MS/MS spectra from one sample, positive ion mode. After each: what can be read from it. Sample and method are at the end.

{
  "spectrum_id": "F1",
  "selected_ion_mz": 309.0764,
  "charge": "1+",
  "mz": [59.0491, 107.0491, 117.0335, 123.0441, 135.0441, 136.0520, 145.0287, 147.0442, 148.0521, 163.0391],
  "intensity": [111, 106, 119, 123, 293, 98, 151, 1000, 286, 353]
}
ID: The ion is C18H13O5+. Observed at 6.2 min.
Fragment ions: m/z 163.0391 C9H7O3+ | m/z 148.0521 C9H8O2+• | m/z 147.0442 C9H7O2+ | m/z 145.0287 C9H5O2+ | m/z 135.0441 C8H7O2+ | m/z 123.0441 C7H7O2+ | m/z 117.0335 C8H5O+ | m/z 107.0491 C7H7O+

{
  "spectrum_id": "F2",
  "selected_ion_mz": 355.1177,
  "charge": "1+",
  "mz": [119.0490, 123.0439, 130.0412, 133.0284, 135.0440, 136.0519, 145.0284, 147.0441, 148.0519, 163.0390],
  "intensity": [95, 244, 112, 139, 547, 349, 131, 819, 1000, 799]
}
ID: C20H19O6+; most likely C20H18O6 as [M+H]+. No structure assigned. Observed at 6.3 min.
Fragment ions: m/z 163.0390 C9H7O3+ | m/z 148.0519 C9H8O2+• | m/z 147.0441 C9H7O2+ | m/z 145.0284 C9H5O2+ | m/z 136.0519 C8H8O2+• | m/z 135.0440 C8H7O2+ | m/z 133.0284 C8H5O2+ | m/z 130.0412 C9H6O+• | m/z 123.0439 C7H7O2+ | m/z 119.0490 C8H7O+

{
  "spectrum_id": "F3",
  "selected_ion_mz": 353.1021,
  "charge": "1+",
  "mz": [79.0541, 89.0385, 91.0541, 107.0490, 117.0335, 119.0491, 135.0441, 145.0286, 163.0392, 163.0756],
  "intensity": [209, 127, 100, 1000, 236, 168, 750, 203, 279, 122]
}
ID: C20H17O6+; most likely C20H16O6 as [M+H]+. No structure assigned. Observed at 6.3 min.
Fragment ions: m/z 163.0756 C10H11O2+ | m/z 163.0392 C9H7O3+ | m/z 145.0286 C9H5O2+ | m/z 135.0441 C8H7O2+ | m/z 119.0491 C8H7O+ | m/z 117.0335 C8H5O+ | m/z 107.0490 C7H7O+ | m/z 91.0541 C7H7+ | m/z 89.0385 C7H5+ | m/z 79.0541 C6H7+

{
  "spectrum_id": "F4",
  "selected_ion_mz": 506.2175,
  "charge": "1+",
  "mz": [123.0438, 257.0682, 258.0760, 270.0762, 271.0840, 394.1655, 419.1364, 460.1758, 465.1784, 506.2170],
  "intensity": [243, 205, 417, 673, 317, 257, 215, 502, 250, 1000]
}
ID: C29H32NO7+; most likely C29H31NO7 as [M+H]+. No structure assigned. Observed at 6.3 min.
Fragment ions: m/z 506.2170 C29H32NO7+ (precursor) | m/z 465.1784 C26H27NO7+• | m/z 460.1758 C27H26NO6+ loss of C2H6O | m/z 419.1364 C24H21NO6+• | m/z 394.1655 C23H24NO5+ | m/z 271.0840 C15H13NO4+• | m/z 270.0762 C15H12NO4+ | m/z 258.0760 C14H12NO4+ | m/z 257.0682 C14H11NO4+• | m/z 123.0438 C7H7O2+

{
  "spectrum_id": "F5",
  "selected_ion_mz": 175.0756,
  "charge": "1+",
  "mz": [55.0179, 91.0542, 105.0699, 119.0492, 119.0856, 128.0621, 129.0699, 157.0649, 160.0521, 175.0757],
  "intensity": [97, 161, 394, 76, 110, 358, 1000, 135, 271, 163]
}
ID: The ion is C11H11O2+. Observed at 6.3 min.
Fragment ions: m/z 175.0757 C11H11O2+ (precursor) | m/z 160.0521 C10H8O2+• | m/z 157.0649 C11H9O+ loss of H2O | m/z 129.0699 C10H9+ loss of CH2O2 | m/z 128.0621 C10H8+• | m/z 119.0856 C9H11+ loss of C2O2 | m/z 119.0492 C8H7O+ loss of C3H4O | m/z 105.0699 C8H9+ loss of C3H2O2 | m/z 91.0542 C7H7+ loss of C4H4O2 | m/z 55.0179 C3H3O+

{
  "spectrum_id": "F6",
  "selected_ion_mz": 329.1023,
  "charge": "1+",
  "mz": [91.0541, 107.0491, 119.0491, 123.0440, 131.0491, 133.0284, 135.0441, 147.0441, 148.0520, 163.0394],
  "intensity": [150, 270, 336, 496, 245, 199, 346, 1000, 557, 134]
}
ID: The ion is C18H17O6+. Observed at 6.3 min.
Fragment ions: m/z 163.0394 C9H7O3+ | m/z 148.0520 C9H8O2+• | m/z 147.0441 C9H7O2+ | m/z 135.0441 C8H7O2+ | m/z 133.0284 C8H5O2+ | m/z 131.0491 C9H7O+ | m/z 123.0440 C7H7O2+ | m/z 119.0491 C8H7O+ | m/z 107.0491 C7H7O+ | m/z 91.0541 C7H7+

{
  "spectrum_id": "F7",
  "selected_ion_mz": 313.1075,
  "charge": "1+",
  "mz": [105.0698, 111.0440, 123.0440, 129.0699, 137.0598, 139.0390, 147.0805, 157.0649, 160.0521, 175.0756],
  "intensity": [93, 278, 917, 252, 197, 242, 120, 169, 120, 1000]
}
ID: The ion is C18H17O5+. Observed at 6.3 min.
Fragment ions: m/z 175.0756 C11H11O2+ | m/z 160.0521 C10H8O2+• | m/z 157.0649 C11H9O+ | m/z 147.0805 C10H11O+ | m/z 139.0390 C7H7O3+ | m/z 137.0598 C8H9O2+ | m/z 129.0699 C10H9+ | m/z 123.0440 C7H7O2+ | m/z 111.0440 C6H7O2+ | m/z 105.0698 C8H9+

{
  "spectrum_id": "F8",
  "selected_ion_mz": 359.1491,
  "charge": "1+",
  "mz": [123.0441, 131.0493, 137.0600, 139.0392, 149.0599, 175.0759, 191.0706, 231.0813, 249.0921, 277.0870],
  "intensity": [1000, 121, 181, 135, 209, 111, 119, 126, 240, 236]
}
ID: The ion is C20H23O6+. Observed at 6.3 min.
Fragment ions: m/z 191.0706 C11H11O3+ | m/z 175.0759 C11H11O2+ | m/z 149.0599 C9H9O2+ | m/z 139.0392 C7H7O3+ | m/z 137.0600 C8H9O2+ | m/z 131.0493 C9H7O+ | m/z 123.0441 C7H7O2+

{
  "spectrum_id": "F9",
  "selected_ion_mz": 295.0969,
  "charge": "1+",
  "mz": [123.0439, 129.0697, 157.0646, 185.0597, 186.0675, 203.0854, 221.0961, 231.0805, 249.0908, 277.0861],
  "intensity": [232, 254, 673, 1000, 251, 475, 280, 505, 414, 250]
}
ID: The ion is C18H15O4+. Observed at 6.3 min.
Fragment ions: m/z 277.0861 C18H13O3+ loss of H2O | m/z 249.0908 C17H13O2+ loss of CH2O2 | m/z 231.0805 C17H11O+ loss of CH2O2 + H2O | m/z 221.0961 C16H13O+ loss of C2H2O3 | m/z 203.0854 C16H11+ loss of C2H4O4 | m/z 186.0675 C12H10O2+• | m/z 185.0597 C12H9O2+ | m/z 157.0646 C11H9O+ | m/z 129.0697 C10H9+ | m/z 123.0439 C7H7O2+

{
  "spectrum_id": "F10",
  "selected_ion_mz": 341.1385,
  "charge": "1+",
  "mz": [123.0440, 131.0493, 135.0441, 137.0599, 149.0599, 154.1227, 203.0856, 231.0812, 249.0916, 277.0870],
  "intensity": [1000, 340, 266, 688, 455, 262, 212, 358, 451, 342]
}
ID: The ion is C20H21O5+. Observed at 6.3 min.
Fragment ions: m/z 249.0916 C17H13O2+ loss of C3H8O3 | m/z 203.0856 C16H11+ | m/z 149.0599 C9H9O2+ | m/z 137.0599 C8H9O2+ | m/z 135.0441 C8H7O2+ | m/z 131.0493 C9H7O+ | m/z 123.0440 C7H7O2+

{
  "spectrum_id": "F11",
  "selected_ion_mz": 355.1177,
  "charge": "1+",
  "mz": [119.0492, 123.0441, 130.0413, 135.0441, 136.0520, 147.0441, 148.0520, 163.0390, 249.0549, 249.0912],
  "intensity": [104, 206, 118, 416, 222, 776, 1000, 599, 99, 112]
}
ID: C20H19O6+; most likely C20H18O6 as [M+H]+. No structure assigned. Observed at 6.3 min.
Fragment ions: m/z 249.0912 C17H13O2+ | m/z 249.0549 C16H9O3+ | m/z 163.0390 C9H7O3+ | m/z 148.0520 C9H8O2+• | m/z 147.0441 C9H7O2+ | m/z 136.0520 C8H8O2+• | m/z 135.0441 C8H7O2+ | m/z 130.0413 C9H6O+• | m/z 123.0441 C7H7O2+ | m/z 119.0492 C8H7O+

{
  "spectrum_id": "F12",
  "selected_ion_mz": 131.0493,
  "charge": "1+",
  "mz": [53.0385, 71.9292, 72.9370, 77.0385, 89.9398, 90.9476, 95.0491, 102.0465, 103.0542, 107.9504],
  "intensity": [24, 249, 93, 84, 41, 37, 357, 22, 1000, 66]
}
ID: The ion is C9H7O+. May be an in-source fragment. Observed at 6.3 min.
Fragment ions: m/z 103.0542 C8H7+ loss of CO | m/z 77.0385 C6H5+ loss of C3H2O

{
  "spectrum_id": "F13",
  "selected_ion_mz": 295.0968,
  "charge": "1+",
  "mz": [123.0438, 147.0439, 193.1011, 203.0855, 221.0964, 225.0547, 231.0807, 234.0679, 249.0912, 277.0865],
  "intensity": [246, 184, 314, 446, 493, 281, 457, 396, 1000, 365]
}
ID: The ion is C18H15O4+. Observed at 6.4 min.
Fragment ions: m/z 277.0865 C18H13O3+ loss of H2O | m/z 249.0912 C17H13O2+ loss of CH2O2 | m/z 234.0679 C16H10O2+• | m/z 231.0807 C17H11O+ loss of CH2O2 + H2O | m/z 225.0547 C14H9O3+ loss of C4H6O | m/z 221.0964 C16H13O+ loss of C2H2O3 | m/z 203.0855 C16H11+ loss of C2H4O4 | m/z 193.1011 C15H13+ | m/z 147.0439 C9H7O2+ | m/z 123.0438 C7H7O2+

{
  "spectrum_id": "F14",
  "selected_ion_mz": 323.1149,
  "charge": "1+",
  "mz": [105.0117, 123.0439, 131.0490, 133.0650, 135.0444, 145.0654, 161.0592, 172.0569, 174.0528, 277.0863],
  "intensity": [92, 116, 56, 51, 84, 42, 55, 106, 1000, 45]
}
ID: No confident match or formula. Observed at 6.4 min.

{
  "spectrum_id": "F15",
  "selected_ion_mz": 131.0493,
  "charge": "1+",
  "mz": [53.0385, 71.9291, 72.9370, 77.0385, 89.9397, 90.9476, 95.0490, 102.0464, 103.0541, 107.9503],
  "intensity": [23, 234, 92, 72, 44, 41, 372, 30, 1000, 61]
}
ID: The ion is C9H7O+. May be an in-source fragment. Observed at 6.4 min.
Fragment ions: m/z 103.0541 C8H7+ loss of CO | m/z 77.0385 C6H5+ loss of C3H2O

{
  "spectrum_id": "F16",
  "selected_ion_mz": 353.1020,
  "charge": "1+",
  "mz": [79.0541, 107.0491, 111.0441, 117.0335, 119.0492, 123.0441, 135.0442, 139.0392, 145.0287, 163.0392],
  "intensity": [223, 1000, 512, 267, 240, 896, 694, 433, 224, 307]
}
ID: C20H17O6+; most likely C20H16O6 as [M+H]+. No structure assigned. Observed at 6.4 min.
Fragment ions: m/z 163.0392 C9H7O3+ | m/z 145.0287 C9H5O2+ | m/z 139.0392 C7H7O3+ | m/z 135.0442 C8H7O2+ | m/z 123.0441 C7H7O2+ | m/z 119.0492 C8H7O+ | m/z 117.0335 C8H5O+ | m/z 111.0441 C6H7O2+ | m/z 107.0491 C7H7O+ | m/z 79.0541 C6H7+

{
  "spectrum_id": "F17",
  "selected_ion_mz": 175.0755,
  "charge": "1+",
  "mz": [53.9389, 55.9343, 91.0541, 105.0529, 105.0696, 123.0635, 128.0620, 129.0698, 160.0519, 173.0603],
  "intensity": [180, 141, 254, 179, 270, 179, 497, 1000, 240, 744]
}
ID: The ion is C11H11O2+. Observed at 6.4 min.
Fragment ions: m/z 160.0519 C10H8O2+• | m/z 129.0698 C10H9+ loss of CH2O2 | m/z 128.0620 C10H8+• | m/z 105.0696 C8H9+ loss of C3H2O2 | m/z 91.0541 C7H7+ loss of C4H4O2

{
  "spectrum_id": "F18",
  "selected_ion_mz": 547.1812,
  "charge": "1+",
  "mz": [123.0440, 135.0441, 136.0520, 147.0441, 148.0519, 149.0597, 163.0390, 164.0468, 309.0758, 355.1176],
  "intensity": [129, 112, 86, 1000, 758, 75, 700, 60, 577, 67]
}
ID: The ion is C27H31O12+. Observed at 6.4 min.
Fragment ions: m/z 355.1176 C20H19O6+ | m/z 309.0758 C18H13O5+ | m/z 163.0390 C9H7O3+ | m/z 149.0597 C9H9O2+ | m/z 148.0519 C9H8O2+• | m/z 147.0441 C9H7O2+ | m/z 135.0441 C8H7O2+ | m/z 123.0440 C7H7O2+

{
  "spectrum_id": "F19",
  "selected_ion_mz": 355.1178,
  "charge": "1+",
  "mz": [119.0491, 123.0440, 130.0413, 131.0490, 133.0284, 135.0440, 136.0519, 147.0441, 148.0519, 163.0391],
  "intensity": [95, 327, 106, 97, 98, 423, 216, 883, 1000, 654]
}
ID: C20H19O6+; most likely C20H18O6 as [M+H]+. No structure assigned. Observed at 6.4 min.
Fragment ions: m/z 163.0391 C9H7O3+ | m/z 148.0519 C9H8O2+• | m/z 147.0441 C9H7O2+ | m/z 136.0519 C8H8O2+• | m/z 135.0440 C8H7O2+ | m/z 133.0284 C8H5O2+ | m/z 131.0490 C9H7O+ | m/z 130.0413 C9H6O+• | m/z 123.0440 C7H7O2+ | m/z 119.0491 C8H7O+

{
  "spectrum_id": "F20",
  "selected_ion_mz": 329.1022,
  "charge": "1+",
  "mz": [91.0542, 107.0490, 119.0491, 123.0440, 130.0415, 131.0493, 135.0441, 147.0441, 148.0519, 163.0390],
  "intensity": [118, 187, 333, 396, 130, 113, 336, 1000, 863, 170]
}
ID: The ion is C18H17O6+. Observed at 6.4 min.
Fragment ions: m/z 163.0390 C9H7O3+ | m/z 148.0519 C9H8O2+• | m/z 147.0441 C9H7O2+ | m/z 135.0441 C8H7O2+ | m/z 131.0493 C9H7O+ | m/z 130.0415 C9H6O+• | m/z 123.0440 C7H7O2+ | m/z 119.0491 C8H7O+ | m/z 107.0490 C7H7O+ | m/z 91.0542 C7H7+

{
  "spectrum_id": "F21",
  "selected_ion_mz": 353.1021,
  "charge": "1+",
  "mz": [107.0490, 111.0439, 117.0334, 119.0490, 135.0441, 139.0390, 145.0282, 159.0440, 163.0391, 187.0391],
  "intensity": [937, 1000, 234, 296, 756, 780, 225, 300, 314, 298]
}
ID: The ion is C20H17O6+. Observed at 6.4 min.
Fragment ions: m/z 187.0391 C11H7O3+ | m/z 163.0391 C9H7O3+ | m/z 159.0440 C10H7O2+ | m/z 145.0282 C9H5O2+ | m/z 139.0390 C7H7O3+ | m/z 135.0441 C8H7O2+ | m/z 119.0490 C8H7O+ | m/z 117.0334 C8H5O+ | m/z 111.0439 C6H7O2+ | m/z 107.0490 C7H7O+

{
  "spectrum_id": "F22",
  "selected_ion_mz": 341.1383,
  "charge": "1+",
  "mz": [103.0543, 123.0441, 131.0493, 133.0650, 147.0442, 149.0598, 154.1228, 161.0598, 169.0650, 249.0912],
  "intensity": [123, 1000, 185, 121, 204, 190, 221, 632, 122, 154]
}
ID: The ion is C20H21O5+. Observed at 6.4 min.
Fragment ions: m/z 249.0912 C17H13O2+ loss of C3H8O3 | m/z 169.0650 C12H9O+ | m/z 161.0598 C10H9O2+ | m/z 149.0598 C9H9O2+ | m/z 147.0442 C9H7O2+ | m/z 133.0650 C9H9O+ | m/z 131.0493 C9H7O+ | m/z 123.0441 C7H7O2+ | m/z 103.0543 C8H7+

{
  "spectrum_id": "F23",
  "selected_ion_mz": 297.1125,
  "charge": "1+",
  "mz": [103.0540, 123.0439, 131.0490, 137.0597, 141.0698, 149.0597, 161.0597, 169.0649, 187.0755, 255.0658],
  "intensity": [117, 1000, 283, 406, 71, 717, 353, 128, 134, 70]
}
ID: The ion is C18H17O4+. Observed at 6.5 min.
Fragment ions: m/z 255.0658 C15H11O4+ loss of C3H6 | m/z 187.0755 C12H11O2+ | m/z 169.0649 C12H9O+ | m/z 161.0597 C10H9O2+ | m/z 149.0597 C9H9O2+ | m/z 141.0698 C11H9+ | m/z 137.0597 C8H9O2+ | m/z 131.0490 C9H7O+ | m/z 123.0439 C7H7O2+ | m/z 103.0540 C8H7+

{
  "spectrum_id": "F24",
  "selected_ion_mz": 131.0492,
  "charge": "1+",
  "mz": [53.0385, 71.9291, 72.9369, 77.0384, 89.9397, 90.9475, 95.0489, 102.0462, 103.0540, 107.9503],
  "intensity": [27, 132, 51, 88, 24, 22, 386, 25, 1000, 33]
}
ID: The ion is C9H7O+. May be an in-source fragment. Observed at 6.5 min.
Fragment ions: m/z 103.0540 C8H7+ loss of CO | m/z 77.0384 C6H5+ loss of C3H2O

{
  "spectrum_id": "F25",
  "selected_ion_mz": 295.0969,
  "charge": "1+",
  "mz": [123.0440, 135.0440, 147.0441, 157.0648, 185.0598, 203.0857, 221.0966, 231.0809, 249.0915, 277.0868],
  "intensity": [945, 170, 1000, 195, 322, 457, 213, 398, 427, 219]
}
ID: The ion is C18H15O4+. Observed at 6.5 min.
Fragment ions: m/z 249.0915 C17H13O2+ loss of CH2O2 | m/z 231.0809 C17H11O+ loss of CH2O2 + H2O | m/z 221.0966 C16H13O+ loss of C2H2O3 | m/z 203.0857 C16H11+ loss of C2H4O4 | m/z 185.0598 C12H9O2+ | m/z 157.0648 C11H9O+ | m/z 147.0441 C9H7O2+ | m/z 135.0440 C8H7O2+ | m/z 123.0440 C7H7O2+

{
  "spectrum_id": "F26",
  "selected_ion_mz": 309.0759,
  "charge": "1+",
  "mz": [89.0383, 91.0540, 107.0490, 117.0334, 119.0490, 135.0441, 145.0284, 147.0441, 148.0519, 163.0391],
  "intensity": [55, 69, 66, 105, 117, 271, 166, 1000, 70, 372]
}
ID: The ion is C18H13O5+. Observed at 6.5 min.
Fragment ions: m/z 163.0391 C9H7O3+ | m/z 147.0441 C9H7O2+ | m/z 145.0284 C9H5O2+ | m/z 135.0441 C8H7O2+ | m/z 119.0490 C8H7O+ | m/z 117.0334 C8H5O+ | m/z 107.0490 C7H7O+ | m/z 91.0540 C7H7+ | m/z 89.0383 C7H5+

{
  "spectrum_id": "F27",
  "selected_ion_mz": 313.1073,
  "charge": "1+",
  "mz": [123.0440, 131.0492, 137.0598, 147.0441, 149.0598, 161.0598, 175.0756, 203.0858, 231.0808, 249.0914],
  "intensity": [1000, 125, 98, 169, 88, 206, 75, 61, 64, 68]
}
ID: The ion is C18H17O5+. Observed at 6.5 min.
Fragment ions: m/z 249.0914 C17H13O2+ loss of CH2O2 + H2O | m/z 231.0808 C17H11O+ loss of CH6O4 | m/z 203.0858 C16H11+ | m/z 175.0756 C11H11O2+ | m/z 161.0598 C10H9O2+ | m/z 149.0598 C9H9O2+ | m/z 147.0441 C9H7O2+ | m/z 137.0598 C8H9O2+ | m/z 131.0492 C9H7O+ | m/z 123.0440 C7H7O2+

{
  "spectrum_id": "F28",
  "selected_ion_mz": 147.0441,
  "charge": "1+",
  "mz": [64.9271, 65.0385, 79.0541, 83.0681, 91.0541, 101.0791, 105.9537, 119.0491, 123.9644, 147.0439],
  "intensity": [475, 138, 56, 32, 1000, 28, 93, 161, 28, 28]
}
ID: The ion is C9H7O2+. Observed at 6.5 min.
Fragment ions: m/z 147.0439 C9H7O2+ (precursor) | m/z 119.0491 C8H7O+ loss of CO | m/z 91.0541 C7H7+ loss of C2O2 | m/z 65.0385 C5H5+ loss of C4H2O2

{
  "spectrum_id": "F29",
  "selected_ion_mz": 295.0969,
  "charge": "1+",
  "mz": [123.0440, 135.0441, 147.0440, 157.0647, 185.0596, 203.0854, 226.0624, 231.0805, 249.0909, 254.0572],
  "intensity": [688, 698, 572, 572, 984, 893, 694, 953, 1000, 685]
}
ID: The ion is C18H15O4+. Observed at 6.5 min.
Fragment ions: m/z 254.0572 C15H10O4+• | m/z 249.0909 C17H13O2+ loss of CH2O2 | m/z 231.0805 C17H11O+ loss of CH2O2 + H2O | m/z 226.0624 C14H10O3+• | m/z 203.0854 C16H11+ loss of C2H4O4 | m/z 185.0596 C12H9O2+ | m/z 157.0647 C11H9O+ | m/z 147.0440 C9H7O2+ | m/z 135.0441 C8H7O2+ | m/z 123.0440 C7H7O2+

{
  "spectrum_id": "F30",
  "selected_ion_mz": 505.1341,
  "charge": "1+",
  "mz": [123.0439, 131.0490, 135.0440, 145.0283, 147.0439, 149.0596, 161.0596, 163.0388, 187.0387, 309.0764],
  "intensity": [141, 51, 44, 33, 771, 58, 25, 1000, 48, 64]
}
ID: C24H25O12+; most likely C24H24O12 as [M+H]+. No structure assigned. Observed at 6.5 min.
Fragment ions: m/z 309.0764 C18H13O5+ | m/z 187.0387 C11H7O3+ | m/z 163.0388 C9H7O3+ | m/z 149.0596 C9H9O2+ | m/z 147.0439 C9H7O2+ | m/z 135.0440 C8H7O2+ | m/z 131.0490 C9H7O+ | m/z 123.0439 C7H7O2+

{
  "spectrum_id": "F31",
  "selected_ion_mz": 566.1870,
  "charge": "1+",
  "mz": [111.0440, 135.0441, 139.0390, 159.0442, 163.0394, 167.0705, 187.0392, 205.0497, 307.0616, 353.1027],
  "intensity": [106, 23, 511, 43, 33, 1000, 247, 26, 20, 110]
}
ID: The ion is C26H32NO13+. Observed at 6.5 min.
Fragment ions: m/z 353.1027 C20H17O6+ | m/z 187.0392 C11H7O3+ | m/z 167.0705 C9H11O3+ | m/z 159.0442 C10H7O2+ | m/z 139.0390 C7H7O3+ | m/z 111.0440 C6H7O2+

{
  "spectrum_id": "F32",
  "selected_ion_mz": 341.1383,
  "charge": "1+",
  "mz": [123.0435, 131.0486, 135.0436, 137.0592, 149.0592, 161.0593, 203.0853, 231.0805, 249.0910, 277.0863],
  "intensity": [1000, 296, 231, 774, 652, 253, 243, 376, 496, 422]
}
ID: The ion is C20H21O5+. Observed at 6.5 min.
Fragment ions: m/z 277.0863 C18H13O3+ loss of C2H8O2 | m/z 249.0910 C17H13O2+ loss of C3H8O3 | m/z 231.0805 C17H11O+ | m/z 203.0853 C16H11+ | m/z 161.0593 C10H9O2+ | m/z 149.0592 C9H9O2+ | m/z 137.0592 C8H9O2+ | m/z 135.0436 C8H7O2+ | m/z 131.0486 C9H7O+ | m/z 123.0435 C7H7O2+

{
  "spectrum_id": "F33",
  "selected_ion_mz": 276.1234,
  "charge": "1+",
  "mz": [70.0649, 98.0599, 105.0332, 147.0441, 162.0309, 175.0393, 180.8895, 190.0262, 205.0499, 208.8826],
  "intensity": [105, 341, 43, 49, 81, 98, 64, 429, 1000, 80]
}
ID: C15H18NO4+; most likely C15H17NO4 as [M+H]+. No structure assigned. Observed at 6.5 min.
Ranked candidates for C15H17NO4 [M+H]+: COc1cc2c(cc1C=CC(=O)N1CCCC1)OCO2, p=0.49 | COc1cc(C=CC(=O)N2CCCC2)cc2c1OCO2, p=0.05 | not listed, p=0.46
Fragment ions: m/z 205.0499 C11H9O4+ loss of C4H9N | m/z 190.0262 C10H6O4+• | m/z 175.0393 C10H7O3+ | m/z 147.0441 C9H7O2+ | m/z 105.0332 C7H5O+ | m/z 98.0599 C5H8NO+ | m/z 70.0649 C4H8N+

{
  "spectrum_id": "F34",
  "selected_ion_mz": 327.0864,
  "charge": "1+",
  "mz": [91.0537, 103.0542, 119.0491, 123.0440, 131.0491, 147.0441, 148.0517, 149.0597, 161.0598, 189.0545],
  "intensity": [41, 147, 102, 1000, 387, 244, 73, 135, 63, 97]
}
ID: The ion is C18H15O6+. Observed at 6.6 min.
Fragment ions: m/z 189.0545 C11H9O3+ | m/z 161.0598 C10H9O2+ | m/z 149.0597 C9H9O2+ | m/z 147.0441 C9H7O2+ | m/z 131.0491 C9H7O+ | m/z 123.0440 C7H7O2+ | m/z 119.0491 C8H7O+ | m/z 103.0542 C8H7+ | m/z 91.0537 C7H7+

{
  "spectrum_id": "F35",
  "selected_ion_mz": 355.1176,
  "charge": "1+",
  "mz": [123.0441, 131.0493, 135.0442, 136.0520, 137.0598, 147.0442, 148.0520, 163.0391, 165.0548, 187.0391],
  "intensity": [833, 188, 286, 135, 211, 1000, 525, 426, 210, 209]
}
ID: C20H19O6+; most likely C20H18O6 as [M+H]+. No structure assigned. Observed at 6.6 min.
Fragment ions: m/z 187.0391 C11H7O3+ | m/z 165.0548 C9H9O3+ | m/z 163.0391 C9H7O3+ | m/z 148.0520 C9H8O2+• | m/z 147.0442 C9H7O2+ | m/z 137.0598 C8H9O2+ | m/z 136.0520 C8H8O2+• | m/z 135.0442 C8H7O2+ | m/z 131.0493 C9H7O+ | m/z 123.0441 C7H7O2+

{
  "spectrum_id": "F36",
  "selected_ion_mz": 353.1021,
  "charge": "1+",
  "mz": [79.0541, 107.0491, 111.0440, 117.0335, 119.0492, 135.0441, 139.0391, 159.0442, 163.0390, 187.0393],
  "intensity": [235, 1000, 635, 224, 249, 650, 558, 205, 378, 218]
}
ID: C20H17O6+; most likely C20H16O6 as [M+H]+. No structure assigned. Observed at 6.6 min.
Fragment ions: m/z 187.0393 C11H7O3+ | m/z 163.0390 C9H7O3+ | m/z 159.0442 C10H7O2+ | m/z 139.0391 C7H7O3+ | m/z 135.0441 C8H7O2+ | m/z 119.0492 C8H7O+ | m/z 117.0335 C8H5O+ | m/z 111.0440 C6H7O2+ | m/z 107.0491 C7H7O+ | m/z 79.0541 C6H7+

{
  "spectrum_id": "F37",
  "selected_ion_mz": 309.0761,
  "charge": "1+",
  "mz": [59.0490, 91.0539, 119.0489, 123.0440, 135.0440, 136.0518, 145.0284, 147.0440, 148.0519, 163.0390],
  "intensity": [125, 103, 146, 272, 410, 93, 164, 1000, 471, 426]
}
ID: The ion is C18H13O5+. Observed at 6.6 min.
Fragment ions: m/z 163.0390 C9H7O3+ | m/z 148.0519 C9H8O2+• | m/z 147.0440 C9H7O2+ | m/z 145.0284 C9H5O2+ | m/z 135.0440 C8H7O2+ | m/z 123.0440 C7H7O2+ | m/z 119.0489 C8H7O+ | m/z 91.0539 C7H7+

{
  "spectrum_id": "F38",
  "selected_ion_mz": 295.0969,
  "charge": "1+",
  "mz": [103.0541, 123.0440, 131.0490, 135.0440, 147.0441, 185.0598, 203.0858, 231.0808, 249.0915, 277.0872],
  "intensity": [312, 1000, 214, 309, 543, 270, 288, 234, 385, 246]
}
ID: The ion is C18H15O4+. Observed at 6.6 min.
Fragment ions: m/z 249.0915 C17H13O2+ loss of CH2O2 | m/z 231.0808 C17H11O+ loss of CH2O2 + H2O | m/z 203.0858 C16H11+ loss of C2H4O4 | m/z 185.0598 C12H9O2+ | m/z 147.0441 C9H7O2+ | m/z 135.0440 C8H7O2+ | m/z 131.0490 C9H7O+ | m/z 123.0440 C7H7O2+ | m/z 103.0541 C8H7+

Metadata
Sample origin: Piper
MS platform: Orbitrap ID-X
Preparation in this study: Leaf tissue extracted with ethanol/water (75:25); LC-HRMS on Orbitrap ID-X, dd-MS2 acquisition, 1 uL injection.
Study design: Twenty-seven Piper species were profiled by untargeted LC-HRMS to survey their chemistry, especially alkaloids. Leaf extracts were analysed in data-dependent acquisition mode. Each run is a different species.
Extract: ethanol/water 75:25
Method: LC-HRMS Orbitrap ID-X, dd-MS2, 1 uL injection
Material: leaf
Study: Piper Plants LC-HRMS Screening
MassIVE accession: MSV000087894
